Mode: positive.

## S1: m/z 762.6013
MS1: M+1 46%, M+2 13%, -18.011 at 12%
weak (0-15%): 86.0963 [C5H12N+]; 109.1010; 124.9997 [C2H6O4P+]; 185.0766; 186.0777; 465.3578; 491.3737; 573.4879
strong (15-100%): 184.0732 [C5H15NO4P+]; 762.6005 [C42H85NO8P+ (precursor)]
Call: Level 3: PC 34:0 | C42H84NO8P | [M+H]+. RT 8.3 min. Energy setting: 35.

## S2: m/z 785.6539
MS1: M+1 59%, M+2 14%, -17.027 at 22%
weak (0-15%): 86.0963 [C5H12N+]; 124.9997 [C2H6O4P+]; 785.6558 [C45H90N2O6P+ (precursor)]
strong (15-100%): 184.0733 [C5H15NO4P+]
Call: [M+H]+ of SM 40:2;O2, C45H89N2O6P. Estimated probability 0.97. RT 8.3 min. Energy setting: 35.

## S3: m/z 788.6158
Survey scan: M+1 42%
weak (0-15%): 86.0963 [C5H12N+]; 124.9997 [C2H6O4P+]; 788.6183 [C44H87NO8P+ (precursor)]
strong (15-100%): 184.0733 [C5H15NO4P+]
Call: [M+H]+ of PC 36:1, C44H86NO8P. Estimated probability 0.96. RT 8.3 min. Energy setting: 35.

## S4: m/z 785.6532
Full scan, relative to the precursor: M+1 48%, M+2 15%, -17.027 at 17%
weak (0-15%): 86.0963 [C5H12N+]; 124.9997 [C2H6O4P+]; 785.6547 [C45H90N2O6P+ (precursor)]
strong (15-100%): 184.0733 [C5H15NO4P+]
Call: [M+H]+ of SM 40:2;O2, C45H89N2O6P. Estimated probability 0.97. RT 8.3 min. Energy setting: 35.

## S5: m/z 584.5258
weak (0-15%): 95.0853 [C7H11+]; 241.2160 [C15H29O2+]; 285.2422 [C17H33O3+]; 311.2579 [C19H35O3+]; 313.2735 [C19H37O3+]; 339.2895 [C21H39O3+]
strong (15-100%): 89.0595; 133.0857; 371.2281; 549.4875 [C35H65O4+ loss of H2O + NH3]
Call: Ion C35H70NO5+, likely [M+NH4]+ of C35H66O5; structure open. Likely class: Glycerolipids. Estimated probability 0.99. RT 8.4 min. Energy setting: 35.

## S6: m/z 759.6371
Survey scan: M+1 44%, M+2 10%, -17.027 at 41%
weak (0-15%): 86.0962 [C5H12N+]; 124.9996 [C2H6O4P+]; 759.6389 [C43H88N2O6P+ (precursor)]
strong (15-100%): 184.0732 [C5H15NO4P+]
Call: Ion C43H88N2O6P+, likely [M+H]+ of C43H87N2O6P; structure open. Likely class: Sphingolipids. Estimated probability 0.97. RT 8.4 min. Energy setting: 35.

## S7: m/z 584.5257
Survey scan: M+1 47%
weak (0-15%): 81.0698 [C6H9+]; 89.0596; 95.0854 [C7H11+]; 133.0858; 371.2279
strong (15-100%): 285.2425 [C17H33O3+]; 311.2582 [C19H35O3+]; 313.2738 [C19H37O3+]; 339.2899 [C21H39O3+]; 549.4879 [C35H65O4+ loss of H2O + NH3]
Call: diacylglycerol; DG 32:1; C35H66O5; [M+NH4]+. RT 8.5 min. Energy setting: 35.

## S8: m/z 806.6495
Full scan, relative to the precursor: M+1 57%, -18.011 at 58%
weak (0-15%): 125.0960 [C8H13O+]
strong (15-100%): 227.1277 [C12H19O4+]; 489.3576 [C30H49O5+]; 507.3678 [C30H51O6+]; 509.3834 [C30H53O6+]; 533.3836 [C32H53O6+]; 535.3989 [C32H55O6+]; 575.5028 [C37H67O4+]; 601.5182 [C39H69O4+]; 771.6121 [C48H83O7+ loss of H2O + NH3]
Call: Best ion formula, uncertain: C48H88NO8+. RT 8.5 min. Energy setting: 35.

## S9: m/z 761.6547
weak (0-15%): 86.0963 [C5H12N+]; 95.0854; 124.9997 [C2H6O4P+]; 462.3590; 487.3419; 524.4752; 575.5036; 576.5080; 761.6520 [C43H90N2O6P+ (precursor)]
strong (15-100%): 184.0733 [C5H15NO4P+]
Call: Ion C43H90N2O6P+, likely [M+H]+ of C43H89N2O6P; structure open. Likely class: Sphingolipids. Estimated probability 0.95. RT 8.5 min. Energy setting: 35.

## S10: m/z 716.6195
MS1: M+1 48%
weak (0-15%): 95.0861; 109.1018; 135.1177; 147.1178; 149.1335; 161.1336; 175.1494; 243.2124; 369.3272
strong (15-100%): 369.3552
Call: No confident match or formula. RT 8.5 min. Energy setting: 35.

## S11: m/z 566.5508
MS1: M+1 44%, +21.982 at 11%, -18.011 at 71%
weak (0-15%): 82.0650; 95.0854; 236.2372; 252.2685 [C17H34N+]; 282.2789 [C18H36NO+]; 284.2948; 518.5294; 530.5293 [C36H68NO+ loss of 2 H2O]
strong (15-100%): 264.2684 [C18H34N+]; 548.5399 [C36H70NO2+ loss of H2O]
Call: [M+H]+ of Cer 18:1;O2/18:0, C36H71NO3 (rule-based lipid annotation). RT 8.6 min. Energy setting: 35.

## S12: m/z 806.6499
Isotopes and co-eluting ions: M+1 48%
weak (0-15%): 97.1009 [C7H13+]; 535.3986 [C32H55O6+]
strong (15-100%): 125.0959 [C8H13O+]; 189.1120 [C9H17O4+]; 227.1276 [C12H19O4+]; 507.3679 [C30H51O6+]; 509.3834 [C30H53O6+]; 575.5027 [C37H67O4+]; 601.5185 [C39H69O4+]; 771.6128 [C48H83O7+ loss of H2O + NH3]
Call: Best ion formula, uncertain: C48H88NO8+. RT 8.6 min. Energy setting: 35.

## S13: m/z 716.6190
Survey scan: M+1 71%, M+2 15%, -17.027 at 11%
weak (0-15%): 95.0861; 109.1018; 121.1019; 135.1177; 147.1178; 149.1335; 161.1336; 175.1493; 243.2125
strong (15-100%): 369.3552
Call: Unknown. RT 8.6 min. Energy setting: 35.

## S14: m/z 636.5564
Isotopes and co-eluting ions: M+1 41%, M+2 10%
weak (0-15%): 97.1010 [C7H13+]; 121.1011 [C9H13+]; 135.1167 [C10H15+]
strong (15-100%): 81.0698 [C6H9+]; 83.0854 [C6H11+]; 95.0854 [C7H11+]; 109.1010 [C8H13+]; 337.2738 [C21H37O3+]; 339.2896 [C21H39O3+]; 601.5192 [C39H69O4+ loss of H2O + NH3]
Call: diacylglycerol; DG 18:1_18:2; C39H70O5; [M+NH4]+. RT 8.6 min. Energy setting: 35.

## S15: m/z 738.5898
strong (15-100%): 95.0854 [C7H11+]; 109.1011 [C8H13+]; 339.2896 [C21H39O3+]; 439.3057 [C25H43O6+]; 439.3423 [C26H47O5+]; 465.3575 [C28H49O5+]; 467.3733 [C28H51O5+]; 493.3892 [C30H53O5+]; 549.4877 [C35H65O4+]; 603.5345 [C39H71O4+]
Call: Best ion formula, uncertain: C43H80NO8+. RT 8.7 min. Energy setting: 35.

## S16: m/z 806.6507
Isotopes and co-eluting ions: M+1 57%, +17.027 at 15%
weak (0-15%): 95.0855 [C7H11+]; 489.3576 [C30H49O5+]; 535.3992 [C32H55O6+]; 575.5031 [C37H67O4+]; 603.5339 [C39H71O4+]
strong (15-100%): 227.1278 [C12H19O4+]; 507.3680 [C30H51O6+]; 509.3835 [C30H53O6+]; 601.5185 [C39H69O4+]; 771.6129 [C48H83O7+ loss of H2O + NH3]
Call: Best ion formula, uncertain: C48H88NO8+. RT 8.7 min. Energy setting: 35.

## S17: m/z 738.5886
strong (15-100%): 95.0853 [C7H11+]; 109.1009 [C8H13+]; 339.2897 [C21H39O3+]; 439.3062 [C25H43O6+]; 439.3424 [C26H47O5+]; 465.3578 [C28H49O5+]; 467.3735 [C28H51O5+]; 493.3894 [C30H53O5+]; 549.4879 [C35H65O4+]; 603.5347 [C39H71O4+]
Call: Best ion formula, uncertain: C43H80NO8+. RT 8.8 min. Energy setting: 35.

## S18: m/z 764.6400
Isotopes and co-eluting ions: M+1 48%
weak (0-15%): 85.0279 [C4H5O2+]; 95.0850 [C7H11+]; 135.1163 [C10H15+]
strong (15-100%): 109.1007 [C8H13+]; 465.3574 [C28H49O5+]; 491.3733 [C30H51O5+]; 493.3890 [C30H53O5+]; 519.4044 [C32H55O5+]; 549.4877 [C35H65O4+]; 575.5032 [C37H67O4+]
Call: Composition C46H86NO7+; not identified further. Likely class: Glycerolipids. Estimated probability 0.96. RT 8.8 min. Energy setting: 35.

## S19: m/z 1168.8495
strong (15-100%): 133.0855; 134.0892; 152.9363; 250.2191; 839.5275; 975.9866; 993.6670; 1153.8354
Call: Unassigned. RT 8.8 min. Energy setting: 35.

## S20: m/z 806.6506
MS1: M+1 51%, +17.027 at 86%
weak (0-15%): 95.0853 [C7H11+]; 509.3833 [C30H53O6+]; 535.3992 [C32H55O6+]
strong (15-100%): 227.1275 [C12H19O4+]; 253.1432 [C14H21O4+]; 507.3681 [C30H51O6+]; 533.3835 [C32H53O6+]; 575.5031 [C37H67O4+]; 577.5188 [C37H69O4+]; 771.6147 [C48H83O7+ loss of H2O + NH3]
Call: Best ion formula, uncertain: C48H88NO8+. RT 8.8 min. Energy setting: 35.

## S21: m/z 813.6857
weak (0-15%): 87.0439; 89.0596; 124.9997 [C2H6O4P+]; 133.0858; 177.1121; 221.1386; 540.3993; 578.5241; 813.6864 [C47H94N2O6P+ (precursor)]
strong (15-100%): 184.0733 [C5H15NO4P+]
Call: [M+H]+ of SM 42:2;O2, C47H93N2O6P. Estimated probability 0.98. RT 8.8 min. Energy setting: 35.

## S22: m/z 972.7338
weak (0-15%): 252.2688 [C17H34N+]; 282.2791 [C18H36NO+]; 575.5029; 601.5200; 603.5302; 612.6077 [C42H78NO+]; 842.6174
strong (15-100%): 264.2686 [C18H34N+]; 630.6185 [C42H80NO2+]; 954.7250 [C54H100NO12+ loss of H2O]
Call: Ion C54H102NO13+, likely [M+H]+ of C54H101NO13; structure open. Likely class: Sphingolipids. Estimated probability 0.95. RT 8.9 min. Energy setting: 35.

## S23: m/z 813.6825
weak (0-15%): 87.0438; 89.0595; 124.9997 [C2H6O4P+]; 133.0858; 177.1123; 514.3790; 578.5229; 795.6758; 813.6901 [C47H94N2O6P+ (precursor)]
strong (15-100%): 184.0733 [C5H15NO4P+]
Call: [M+H]+ of SM 42:2;O2, C47H93N2O6P. Estimated probability 0.98. RT 8.9 min. Energy setting: 35.

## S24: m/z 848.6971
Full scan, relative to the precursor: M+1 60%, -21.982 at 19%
weak (0-15%): 95.0855 [C7H11+]; 121.1012 [C9H13+]; 575.4301 [C35H59O6+]
strong (15-100%): 293.2110 [C18H29O3+]; 519.4404 [C33H59O4+]; 521.4560 [C33H61O4+]; 549.4133 [C33H57O6+]; 577.4457 [C35H61O6+]; 603.4608 [C37H63O6+]; 631.4922 [C39H67O6+]
Call: C51H94NO8+ fits the precursor and fragments; [M+NH4]+ of C51H90O8. Structure not assigned. RT 8.9 min. Energy setting: 35.

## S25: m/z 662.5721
strong (15-100%): 81.0699 [C6H9+]; 89.0596; 95.0854 [C7H11+]; 109.1011 [C8H13+]; 133.0858; 313.2737 [C19H37O3+]; 339.2896 [C21H39O3+]; 370.3566; 389.3059 [C25H41O3+]; 627.5338 [C41H71O4+ loss of H2O + NH3]
Call: Composition C41H76NO5+; not identified further. Likely class: Glycerolipids. Estimated probability 1.00. RT 8.9 min. Energy setting: 35.

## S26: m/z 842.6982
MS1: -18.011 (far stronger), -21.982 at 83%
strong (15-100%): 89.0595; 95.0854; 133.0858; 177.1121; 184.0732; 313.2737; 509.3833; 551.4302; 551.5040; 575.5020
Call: No annotation. RT 9.0 min. Energy setting: 35.

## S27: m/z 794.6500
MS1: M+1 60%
weak (0-15%): 95.0854 [C7H11+]; 157.0859 [C8H13O3+]; 175.0965 [C8H15O4+]; 339.2900 [C21H39O3+]; 477.3580 [C29H49O5+]; 521.3837 [C31H53O6+]
strong (15-100%): 213.1122 [C11H17O4+]; 495.3686 [C29H51O6+]; 603.5349 [C39H71O4+]; 759.6130 [C47H83O7+ loss of H2O + NH3]
Call: Ion C47H88NO8+, likely [M+NH4]+ of C47H84O8; structure open. Likely class: Glycerolipids. Estimated probability 0.99. RT 9.0 min. Energy setting: 35.

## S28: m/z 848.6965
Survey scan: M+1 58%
strong (15-100%): 95.0853 [C7H11+]; 293.2111 [C18H29O3+]; 519.4410 [C33H59O4+]; 521.4570 [C33H61O4+]; 549.4134 [C33H57O6+]; 575.4309 [C35H59O6+]; 577.4463 [C35H61O6+]; 603.4626 [C37H63O6+]; 605.4785 [C37H65O6+]; 631.4937 [C39H67O6+]
Call: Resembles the [M+NH4]+ spectrum of TG 48:4 (m/z 816.7076); the precursor differs by +O2. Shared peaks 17, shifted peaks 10. Formula C51H90O8, [M+NH4]+. Treat the relationship as a lead only. RT 9.0 min. Energy setting: 35.

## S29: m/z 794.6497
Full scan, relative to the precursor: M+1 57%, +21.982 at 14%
weak (0-15%): 95.0854 [C7H11+]; 157.0858 [C8H13O3+]; 175.0964 [C8H15O4+]; 521.3840 [C31H53O6+]; 577.5187 [C37H69O4+]
strong (15-100%): 213.1121 [C11H17O4+]; 477.3575 [C29H49O5+]; 495.3683 [C29H51O6+]; 603.5342 [C39H71O4+]; 759.6121 [C47H83O7+ loss of H2O + NH3]
Call: Ion C47H88NO8+, likely [M+NH4]+ of C47H84O8; structure open. Likely class: Glycerolipids. Estimated probability 0.99. RT 9.0 min. Energy setting: 35.

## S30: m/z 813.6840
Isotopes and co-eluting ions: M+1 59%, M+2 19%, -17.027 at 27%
weak (0-15%): 124.9996 [C2H6O4P+]; 813.6867 [C47H94N2O6P+ (precursor)]
strong (15-100%): 184.0733 [C5H15NO4P+]
Call: [M+H]+ of SM 42:2;O2, C47H93N2O6P. Estimated probability 0.92. RT 9.1 min. Energy setting: 35.

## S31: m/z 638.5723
weak (0-15%): 81.0697 [C6H9+]; 83.0854 [C6H11+]; 95.0853 [C7H11+]; 109.1010 [C8H13+]; 133.0858; 135.1166 [C10H15+]; 265.2526 [C18H33O+]
strong (15-100%): 89.0596; 339.2896 [C21H39O3+]; 603.5344 [C39H71O4+ loss of H2O + NH3]
Call: Best ion formula, uncertain: C39H76NO5+. RT 9.1 min. Energy setting: 35.

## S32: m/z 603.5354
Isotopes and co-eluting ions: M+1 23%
weak (0-15%): 81.0697 [C6H9+]; 83.0853 [C6H11+]; 89.0595; 95.0853 [C7H11+]; 97.1010 [C7H13+]; 109.1010 [C8H13+]; 121.1009 [C9H13+]; 135.1166 [C10H15+]; 265.2524 [C18H33O+]
strong (15-100%): 603.5349 [C39H71O4+ (precursor)]
Call: Composition C39H71O4+; not identified further. Likely class: Glycerolipids. Estimated probability 1.00. RT 9.1 min. Energy setting: 35.

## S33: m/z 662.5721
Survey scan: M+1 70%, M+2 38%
weak (0-15%): 81.0697 [C6H9+]; 95.0853 [C7H11+]; 119.0853 [C9H11+]; 133.1009; 203.1792 [C15H23+]
strong (15-100%): 269.2260 [C20H29+]; 287.2369 [C20H31O+]; 341.3054 [C21H41O3+]; 361.2741 [C23H37O3+]; 627.5349 [C41H71O4+ loss of H2O + NH3]
Call: DG 18:0_20:4, C41H72O5, [M+NH4]+; diacylglycerol by its class-specific fragments. RT 9.1 min. Energy setting: 35.

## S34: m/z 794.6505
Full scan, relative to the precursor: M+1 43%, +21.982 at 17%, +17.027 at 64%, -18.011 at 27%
weak (0-15%): 95.0854 [C7H11+]; 157.0860 [C8H13O3+]; 239.1277 [C13H19O4+]
strong (15-100%): 213.1122 [C11H17O4+]; 477.3577 [C29H49O5+]; 495.3684 [C29H51O6+]; 521.3838 [C31H53O6+]; 577.5192 [C37H69O4+]; 603.5345 [C39H71O4+]; 759.6127 [C47H83O7+ loss of H2O + NH3]
Call: Ion C47H88NO8+, likely [M+NH4]+ of C47H84O8; structure open. Likely class: Glycerolipids. Estimated probability 0.98. RT 9.1 min. Energy setting: 35.

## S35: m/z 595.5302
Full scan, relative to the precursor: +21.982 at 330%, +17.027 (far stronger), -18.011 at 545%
weak (0-15%): 81.0698 [C6H9+]; 85.1012 [C6H13+]; 109.1011 [C8H13+]; 135.1167 [C10H15+]; 577.5681
strong (15-100%): 89.0596; 95.0854 [C7H11+]; 313.2737 [C19H37O3+]; 339.2898 [C21H39O3+]; 577.5194 [C37H69O4+ loss of H2O]
Call: Ion C37H71O5+, likely [M+H]+ of C37H70O5; structure open. Likely class: Glycerolipids. Estimated probability 0.97. RT 9.2 min. Energy setting: 35.

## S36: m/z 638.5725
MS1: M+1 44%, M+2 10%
weak (0-15%): 81.0696 [C6H9+]; 83.0853 [C6H11+]; 95.0853 [C7H11+]; 97.1010 [C7H13+]; 109.1010 [C8H13+]; 121.1010 [C9H13+]; 135.1166 [C10H15+]; 265.2526 [C18H33O+]
strong (15-100%): 339.2896 [C21H39O3+]; 603.5352 [C39H71O4+ loss of H2O + NH3]
Call: Lipid: DG 18:1_18:1 (C39H72O5, [M+NH4]+). RT 9.2 min. Energy setting: 35.

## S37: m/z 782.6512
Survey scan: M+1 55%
strong (15-100%): 125.0960 [C8H13O+]; 227.1278 [C12H19O4+]; 228.1313; 264.2686 [C18H34N+]; 484.3726; 485.3752; 510.3875; 511.3904; 579.5256; 749.6201
Call: hexosylceramide; HexCer 18:1;O2/22:1; C46H87NO8; [M+H]+. RT 9.2 min. Energy setting: 35.

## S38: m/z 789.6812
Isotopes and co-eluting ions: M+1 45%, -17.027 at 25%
weak (0-15%): 86.0964 [C5H12N+]; 104.1070; 124.9999 [C2H6O4P+]; 185.0769; 490.3900; 533.4211; 603.5347; 789.6862 [C45H94N2O6P+ (precursor)]
strong (15-100%): 184.0735 [C5H15NO4P+]
Call: SM 40:0;O2, C45H93N2O6P, [M+H]+; sphingomyelin by its class-specific fragments. RT 9.2 min. Energy setting: 35.

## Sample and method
Source: Homo sapiens
MS platform: Obitrap ID-X Tribrid
Decomposition stage: Fresh
Method: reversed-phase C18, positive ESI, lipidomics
Time: 2-10 days (fresh, pre-placement)
Clinical group: deceased body donor
Material: tibial bone
Dataset: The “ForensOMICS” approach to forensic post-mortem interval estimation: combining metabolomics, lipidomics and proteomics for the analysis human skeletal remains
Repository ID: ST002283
